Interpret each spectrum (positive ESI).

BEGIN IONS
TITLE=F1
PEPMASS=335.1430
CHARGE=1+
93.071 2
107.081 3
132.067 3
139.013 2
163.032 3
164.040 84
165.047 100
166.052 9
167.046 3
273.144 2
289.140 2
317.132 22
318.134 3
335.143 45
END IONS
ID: Formula only (level 4): C17H22N2O3S, [M+H]+. Eluted at 4.1 min.
Annotated peaks: 335.143 precursor; 317.132 C17H21N2O2S+ (loss of H2O); 165.047 C8H9N2S+ (loss of C9H14O3); 164.040 C8H8N2S+•

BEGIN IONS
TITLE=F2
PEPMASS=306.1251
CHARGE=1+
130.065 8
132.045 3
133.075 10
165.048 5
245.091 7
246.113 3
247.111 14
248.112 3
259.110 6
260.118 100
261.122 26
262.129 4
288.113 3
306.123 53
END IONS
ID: Ion C18H16N3O2+, likely [M+H]+ of C18H15N3O2; structure open. Confidence 0.99. Eluted at 4.4 min.
Annotated peaks: 306.123 precursor; 260.118 C17H14N3+ (loss of CH2O2); 133.075 C8H9N2+ (loss of C10H7NO2); 130.065 C9H8N+ (loss of C9H8N2O2)

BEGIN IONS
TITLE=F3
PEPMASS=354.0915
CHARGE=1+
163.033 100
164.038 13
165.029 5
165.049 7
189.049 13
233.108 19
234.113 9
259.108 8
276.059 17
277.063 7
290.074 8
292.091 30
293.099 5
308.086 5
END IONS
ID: Formula C15H16FN3O4S ([M+H]+), rings plus double bonds: 9. No structure assigned. Eluted at 4.4 min.
Annotated peaks: 308.086 C14H15FN3O2S+ (loss of CH2O2); 292.091 C14H15FN3OS+ (loss of CH2O3); 290.074 C14H13FN3OS+ (loss of CH2O2 + H2O); 276.059 C13H11FN3OS+ (loss of C2H6O3); 233.108 C13H14FN2O+ (loss of C2H3NO3S); 189.049 C7H10FN2OS+ (loss of C8H7NO3); 165.049 C5H10FN2OS+ (loss of C10H7NO3); 163.033 C5H8FN2OS+ (loss of C10H9NO3)

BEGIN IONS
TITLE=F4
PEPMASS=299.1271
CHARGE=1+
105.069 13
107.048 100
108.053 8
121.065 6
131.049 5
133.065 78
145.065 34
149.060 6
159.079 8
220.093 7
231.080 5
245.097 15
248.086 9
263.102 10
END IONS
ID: [M+H]+ of C18H18O4. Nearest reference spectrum Enterolactone, O=C1OCC(Cc2cccc(O)c2)C1Cc1cccc(O)c1; the fit is partial, so an isomer is as likely. Class: Furanoid lignans. Eluted at 4.5 min.
Annotated peaks: 159.079 C11H11O+ (loss of C7H8O3); 149.060 C9H9O2+ (loss of C9H10O2); 145.065 C10H9O+ (loss of C8H10O3); 133.065 C9H9O+ (loss of C9H10O3); 131.049 C9H7O+ (loss of C9H12O3); 121.065 C8H9O+ (loss of C10H10O3); 107.048 C7H7O+ (loss of C11H12O3); 105.069 C8H9+ (loss of C10H10O4)

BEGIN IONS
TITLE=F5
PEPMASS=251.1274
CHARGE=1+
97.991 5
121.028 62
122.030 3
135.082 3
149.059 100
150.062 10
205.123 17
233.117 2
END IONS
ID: Ion C14H19O4+, likely [M+H]+ of C14H18O4; structure open. Class: Organooxygen compounds. Confidence 0.98. Eluted at 4.8 min.
Annotated peaks: 149.059 C9H9O2+ (loss of C5H10O2); 121.028 C7H5O2+ (loss of C7H14O2)

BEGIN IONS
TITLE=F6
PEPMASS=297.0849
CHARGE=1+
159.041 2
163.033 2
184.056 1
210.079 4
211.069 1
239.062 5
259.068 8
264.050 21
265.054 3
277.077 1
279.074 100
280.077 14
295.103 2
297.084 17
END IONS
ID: C14H11F3N2O2, seen as [M+H]+. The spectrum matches Flunixin, Cc1c(Nc2ncccc2C(=O)O)cccc1C(F)(F)F (MSI level 2). (Benzenoids > Benzene and substituted derivatives). Eluted at 4.9 min.
Annotated peaks: 297.084 precursor; 279.074 C14H10F3N2O+ (loss of H2O); 277.077 C14H11F2N2O2+ (loss of HF); 264.050 C13H7F3N2O+•; 259.068 C11H10F3N2O2+ (loss of C3H2); 239.062 C11H9F2N2O2+ (loss of C3H3F); 159.041 C8H6F3+ (piece *c1cccc(C(F)(F)F)c1C)

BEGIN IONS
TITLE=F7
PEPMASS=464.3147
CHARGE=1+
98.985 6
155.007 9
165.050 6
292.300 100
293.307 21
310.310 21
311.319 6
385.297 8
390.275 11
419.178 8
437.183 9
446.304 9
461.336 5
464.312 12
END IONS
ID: Ion C23H47NO6P+, likely [M+H]+ of C23H46NO6P; structure open. Class: Glycerophospholipids. Confidence 0.96. Eluted at 6.8 min.
Annotated peaks: 464.312 precursor; 390.275 C20H41NO4P+ (loss of C3H6O2); 310.310 C20H40NO+ (loss of C3H7O5P); 292.300 C20H38N+ (loss of C3H9O6P); 98.985 H4O4P+
Ranked candidates for C23H46NO6P [M+H]+: CCCCCC=CCC=CCCCCCCCCNCCOP(=O)(O)OCC(O)CO (in silico) (0.14); none of these (0.86)

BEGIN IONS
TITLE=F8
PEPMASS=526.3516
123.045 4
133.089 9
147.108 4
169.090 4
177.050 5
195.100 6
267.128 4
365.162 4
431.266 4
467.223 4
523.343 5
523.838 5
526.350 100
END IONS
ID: Unassigned. Eluted at 6.9 min.

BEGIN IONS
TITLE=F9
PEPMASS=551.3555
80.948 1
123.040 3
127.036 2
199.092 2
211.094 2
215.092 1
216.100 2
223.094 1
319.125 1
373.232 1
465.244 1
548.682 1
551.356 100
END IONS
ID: Unknown. Eluted at 7.1 min.

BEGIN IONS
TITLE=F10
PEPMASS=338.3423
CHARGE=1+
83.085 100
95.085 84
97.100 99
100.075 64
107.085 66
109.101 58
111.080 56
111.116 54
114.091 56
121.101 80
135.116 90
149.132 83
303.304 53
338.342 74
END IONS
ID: Composition C22H44NO+; not identified further. Class: Fatty Acyls. Confidence 1.00. Eluted at 9.1 min.
Annotated peaks: 338.342 precursor; 303.304 C22H39+ (loss of H2O + NH3); 149.132 C11H17+ (loss of C11H27NO); 135.116 C10H15+; 121.101 C9H13+; 114.091 C6H12NO+; 111.116 C8H15+; 111.080 C7H11O+; 109.101 C8H13+; 107.085 C8H11+; 100.075 C5H10NO+; 97.100 C7H13+; 95.085 C7H11+; 83.085 C6H11+

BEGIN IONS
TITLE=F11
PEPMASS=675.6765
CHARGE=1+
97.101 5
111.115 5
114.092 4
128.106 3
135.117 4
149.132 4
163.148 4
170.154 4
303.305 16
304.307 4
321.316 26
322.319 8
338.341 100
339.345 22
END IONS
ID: Composition C44H87N2O2+; not identified further. Class: Fatty Acyls. Confidence 1.00. Eluted at 9.1 min.
Annotated peaks: 338.341 C22H44NO+; 97.101 C7H13+

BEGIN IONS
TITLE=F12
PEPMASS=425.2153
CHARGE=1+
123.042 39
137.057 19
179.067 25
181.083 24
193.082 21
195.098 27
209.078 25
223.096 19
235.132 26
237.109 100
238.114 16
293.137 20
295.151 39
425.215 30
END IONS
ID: Ion C20H34NaO8+, likely [M+Na]+ of C20H34O8; structure open. Confidence 0.90. Eluted at 10.6 min.
Annotated peaks: 425.215 precursor; 295.151 C14H24NaO5+ (loss of C6H10O3); 237.109 C11H18NaO4+ (loss of C9H16O4); 235.132 C14H19O3+ (loss of C6H15NaO5); 223.096 C12H15O4+; 209.078 C9H14NaO4+; 195.098 C9H16NaO3+; 193.082 C9H14NaO3+; 181.083 C8H14NaO3+; 179.067 C8H12NaO3+; 137.057 C6H10NaO2+

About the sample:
Source: Ceratotherium simum simum
Acquired on: maXis
Preparation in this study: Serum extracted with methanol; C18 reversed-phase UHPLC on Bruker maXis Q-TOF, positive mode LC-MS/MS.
Material: serum
Extract: methanol
Treatment: digested
Study: SD Zoo - Rhino serum - 2020
Keywords: Rhino, serum metabolome
